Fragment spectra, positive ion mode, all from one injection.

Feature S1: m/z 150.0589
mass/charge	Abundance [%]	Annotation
85.050	1
102.056	5	C4H8NO2+ loss of CH4S
103.060	2
104.053	44	C4H10NS+ loss of CH2O2
131.056	2
133.032	37	C5H9O2S+ loss of NH3
134.037	3
150.059	100	C5H12NO2S+ (precursor)
Which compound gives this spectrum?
Best structure, with high confidence: Methionine, CSCCC(N)C(=O)O (C5H11NO2S, [M+H]+). Retention time: 21 s.
Structure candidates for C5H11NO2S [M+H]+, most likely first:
  0.91 Methionine, CSCCC(N)C(=O)O
  0.09 something else

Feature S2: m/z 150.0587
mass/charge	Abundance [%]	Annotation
87.026	2	C4H7S+ loss of CH5NO2
102.055	5	C4H8NO2+ loss of CH4S
104.028	2
104.053	36	C4H10NS+ loss of CH2O2
132.044	1
133.032	36	C5H9O2S+ loss of NH3
134.036	2
150.059	100	C5H12NO2S+ (precursor)
What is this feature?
Best structure, with high confidence: Methionine, CSCCC(N)C(=O)O (C5H11NO2S, [M+H]+). Class: Carboxylic acids and derivatives. Retention time: 23 s.
Structure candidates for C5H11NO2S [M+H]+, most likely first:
  0.91 Methionine, CSCCC(N)C(=O)O
  0.09 something else

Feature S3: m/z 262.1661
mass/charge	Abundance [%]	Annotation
84.066	7
85.028	20	C4H5O2+
86.097	26	C5H12N+
132.106	8
144.102	20	C7H14NO2+
146.996	16
148.065	11
165.005	8
174.997	12
193.041	9
200.128	20	C10H18NO3+ loss of C2H6O2
201.077	9
204.967	7
216.127	11
227.049	11
230.113	9
237.035	9
259.126	9
262.165	100	C12H24NO5+ (precursor)
Which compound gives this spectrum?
CAR 5:0;O, C12H23NO5, [M+H]+; acylcarnitine by its class-specific fragments. Retention time: 46 s.

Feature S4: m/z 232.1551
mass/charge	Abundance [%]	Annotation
84.092	2
85.030	24	C4H5O2+
86.029	6
86.097	4	C5H12N+
88.081	4
91.054	3	C7H7+
130.101	4
134.974	5
143.013	2
144.960	6
152.865	2
157.993	2
161.022	2
173.083	16	C8H13O4+ loss of C3H9N
179.975	3
180.977	3
188.082	3
191.928	2
205.820	2
207.968	3
208.986	5
209.044	3
211.943	1
215.131	2
232.155	100	C11H22NO4+ (precursor)
Best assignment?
Ion formula C11H22NO4+; adduct and structure open. Retention time: 110 s.

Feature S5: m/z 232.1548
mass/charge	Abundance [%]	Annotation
85.028	36	C4H5O2+
86.034	3
86.097	2	C5H12N+
90.947	3
97.078	2
129.102	2
131.978	4
143.955	1
144.102	6	C7H14NO2+ loss of C4H8O2
149.118	3	C7H17O3+ loss of C4H5NO
157.990	2
160.988	2
162.829	2
162.968	1
162.988	2
165.991	2
173.083	17
174.090	5
174.974	3
175.038	2
180.981	2
188.093	2	C8H14NO4+ loss of C3H8
190.964	7
207.968	2
208.976	4
214.090	2
232.154	100	C11H22NO4+ (precursor)
What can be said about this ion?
Level 3: CAR 4:0 | C11H21NO4 | [M+H]+. Retention time: 112 s.

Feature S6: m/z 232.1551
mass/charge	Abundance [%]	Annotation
81.033	1	C5H5O+
85.028	22	C4H5O2+
86.025	1	C3H4NO2+
86.096	1	C5H12N+
87.033	1
95.084	1
103.010	2
133.981	2
135.012	1
140.987	1
155.060	1
159.008	2
160.009	1
162.971	5
165.009	1
172.925	1
173.062	2
173.085	6
181.964	2
188.986	1
192.984	1
194.970	1
195.044	1
208.934	1
208.973	4
209.242	1
214.021	2
216.046	1
221.063	1
232.154	100	C11H22NO4+ (precursor)
What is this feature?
Ion formula C11H22NO4+; adduct and structure open. Retention time: 117 s.

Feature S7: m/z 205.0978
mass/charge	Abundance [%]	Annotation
118.066	5	C8H8N+ loss of C3H5NO2
144.081	7	C10H10N+ loss of CH3NO2
146.061	25	C9H8NO+ loss of C2H5NO
159.092	7	C10H11N2+ loss of CH2O2
170.060	3	C11H8NO+ loss of H2O + NH3
188.071	100	C11H10NO2+ loss of NH3
189.075	8
205.098	32	C11H13N2O2+ (precursor)
What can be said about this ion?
[M+H]+, C11H12N2O2, NC(Cc1c[nH]c2ccccc12)C(=O)O, Tryptophan [level 2] Alternative with the same formula: O=C(O)CNCc1c[nH]c2ccccc12. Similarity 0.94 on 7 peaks. Retention time: 145 s.

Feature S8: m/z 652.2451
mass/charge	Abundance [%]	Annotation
85.025	4
120.085	16
127.041	8	C6H7O3+
130.067	4	C9H8N+
132.080	9
161.068	4
166.085	8
178.087	4	C10H12NO2+
179.092	4
228.105	6
244.097	9	C14H14NO3+
255.207	4
263.072	6	C17H11O3+
264.120	18
282.137	5	C14H20NO5+
292.116	32
293.122	7
310.059	6	C13H12NO8+
310.130	100	C15H20NO6+
311.133	16
336.241	5	C16H34NO6+
346.703	5
367.925	5
454.168	5
472.178	30
473.114	6	C16H25O16+
473.188	10	C18H33O14+
560.970	4
616.224	6	C27H38NO15+ loss of 2 H2O
634.233	86	C27H40NO16+ loss of H2O
635.232	24
635.287	4
636.258	8
646.552	4
649.535	5
652.240	47
Identity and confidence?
Ion C27H42NO17+, likely [M+H]+ of C27H41NO17; structure open. Retention time: 147 s.

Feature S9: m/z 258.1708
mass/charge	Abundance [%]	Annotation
84.083	2
85.029	24	C4H5O2+
86.095	5
104.109	2
110.058	1
113.036	2
115.080	3
116.068	2
118.065	2	C8H8N+
120.075	1
120.100	2
133.085	1
137.065	1
144.103	3	C7H14NO2+
148.057	2
152.076	4
167.018	1
169.044	2
174.053	2
180.066	4
181.070	1
183.017	1
185.115	1
187.048	1
193.003	2
199.099	15	C10H15O4+ loss of C3H9N
226.070	5
230.107	2
236.046	2
236.081	2
236.119	2
240.135	2
241.063	2
255.037	2
256.184	2
258.171	100	C13H24NO4+ (precursor)
Which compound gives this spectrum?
[M+H]+ of CAR 6:1, C13H23NO4 (rule-based lipid annotation). The chain is known only by its carbons and double bonds. Retention time: 207 s.

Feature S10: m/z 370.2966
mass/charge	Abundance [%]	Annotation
85.029	31	C4H5O2+
121.102	1
144.102	2	C7H14NO2+
191.180	1	C14H23+
209.194	2
311.225	6	C18H31O4+ loss of C3H9N
368.283	1
370.296	100	C21H40NO4+ (precursor)
Which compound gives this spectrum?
CAR 14:1, C21H39NO4, [M+H]+; acylcarnitine by its class-specific fragments. Retention time: 435 s.

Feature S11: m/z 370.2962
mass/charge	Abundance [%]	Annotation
85.029	17	C4H5O2+
86.033	1
121.102	1	C9H13+
135.117	1	C10H15+
144.103	2	C7H14NO2+
191.181	1	C14H23+
209.193	1
311.223	4	C18H31O4+ loss of C3H9N
312.225	1
370.296	100	C21H40NO4+ (precursor)
Which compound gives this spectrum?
[M+H]+ of CAR 14:1, C21H39NO4 (rule-based lipid annotation). Retention time: 440 s.

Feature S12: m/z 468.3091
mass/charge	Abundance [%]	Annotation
86.097	3	C5H12N+
104.107	16	C5H14NO+
125.002	4
184.074	49	C5H15NO4P+
185.077	3
285.242	4	C17H33O3+
450.296	4
468.310	100	C22H47NO7P+ (precursor)
Annotation?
Level 3: LPC 14:0 | C22H46NO7P | [M+H]+. Retention time: 447 s.

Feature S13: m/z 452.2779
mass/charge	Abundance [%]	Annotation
121.104	3
173.020	3
184.075	3
279.152	2
280.265	9	C18H34NO+
311.259	71	C19H35O3+
312.266	12
391.234	7
411.032	3
434.262	24
435.268	6
452.276	100	C21H43NO7P+ (precursor)
What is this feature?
LPE 16:1, C21H42NO7P, [M+H]+; lysophosphatidylethanolamine by its class-specific fragments. Retention time: 458 s.

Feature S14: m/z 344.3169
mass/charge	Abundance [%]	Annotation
81.071	5	C6H9+
85.101	3	C6H13+
88.078	5
95.088	4
97.102	4	C7H13+
102.055	2	C4H8NO2+
117.071	3	C9H9+
131.001	3
139.032	4
139.112	3	C9H15O+
156.952	3
163.037	3
184.213	4
196.119	2
223.113	4
236.998	3
252.270	3	C17H34N+ loss of C3H8O3
253.272	3
257.222	2
270.287	12
270.964	3
278.995	3
282.280	26	C18H36NO+ loss of C2H6O2
286.908	2
288.208	2
293.014	2
300.202	4
300.291	34	C18H38NO2+ loss of C2H4O
301.297	4
302.305	5	C18H40NO2+ loss of C2H2O
309.177	3
324.288	2
326.296	4
327.233	3
332.042	2
344.318	100	C20H42NO3+ (precursor)
Identity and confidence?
Ion formula C20H42NO3+; adduct and structure open. Retention time: 483 s.

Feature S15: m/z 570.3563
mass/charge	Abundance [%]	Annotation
86.098	3
104.107	27	C5H14NO+
125.000	5	C2H6O4P+
184.075	75	C5H15NO4P+
185.078	3
258.106	2
552.343	3
570.356	100	C30H53NO7P+ (precursor)
What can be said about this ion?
Fragments are those of a lysophosphatidylcholine. Mass fits LPC 22:5, C30H52NO7P, as [M+H]+. The chain is known only by its carbons and double bonds. Retention time: 503 s.

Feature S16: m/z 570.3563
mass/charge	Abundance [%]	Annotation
104.108	42	C5H14NO+
125.002	8	C2H6O4P+
184.040	3
184.074	91	C5H15NO4P+
185.078	12
389.308	5	C25H41O3+
452.222	3
552.349	4	C30H51NO6P+ loss of H2O
568.340	5
570.355	100	C30H53NO7P+ (precursor)
What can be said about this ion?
lysophosphatidylcholine; LPC 22:5; C30H52NO7P; [M+H]+. The chain is known only by its carbons and double bonds. Retention time: 504 s.

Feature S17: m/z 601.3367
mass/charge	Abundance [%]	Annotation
155.012	9	C3H8O5P+
173.026	3
261.036	3
341.306	100	C21H41O3+
342.309	24
421.272	5	C21H42O6P+
565.309	4
583.323	19	C27H52O11P+ loss of H2O
584.329	4
What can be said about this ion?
[M+H]+ of LPI 18:0, C27H53O12P. Retention time: 538 s.

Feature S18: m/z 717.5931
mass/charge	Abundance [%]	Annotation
124.999	4
184.073	100	C5H15NO4P+
185.078	5
575.499	4
717.589	17	C40H82N2O6P+ (precursor)
Annotation?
Level 3: SM 35:1;O2 | C40H81N2O6P | [M+H]+. Only the total of carbons and double bonds is known. Retention time: 714 s.

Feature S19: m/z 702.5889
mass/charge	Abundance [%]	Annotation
184.075	68
254.282	3
256.265	17	C16H34NO+
266.284	14	C18H36N+
284.295	36	C18H38NO+
285.300	7
302.305	6	C18H40NO2+
303.319	3
504.516	6	C34H66NO+
522.526	64	C34H68NO2+
523.529	20
540.535	100	C34H70NO3+
541.539	35
542.535	6	C37H68NO+
698.964	6
702.583	16
Annotation?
Formula C40H79NO8 ([M+H]+), rings plus double bonds: 2. No structure assigned. Retention time: 775 s.

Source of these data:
Sample origin: Mus musculus
Acquired on: Bruker impact HD (Q-TOF)
Time: embryonic day 17.5
Material: placenta
Data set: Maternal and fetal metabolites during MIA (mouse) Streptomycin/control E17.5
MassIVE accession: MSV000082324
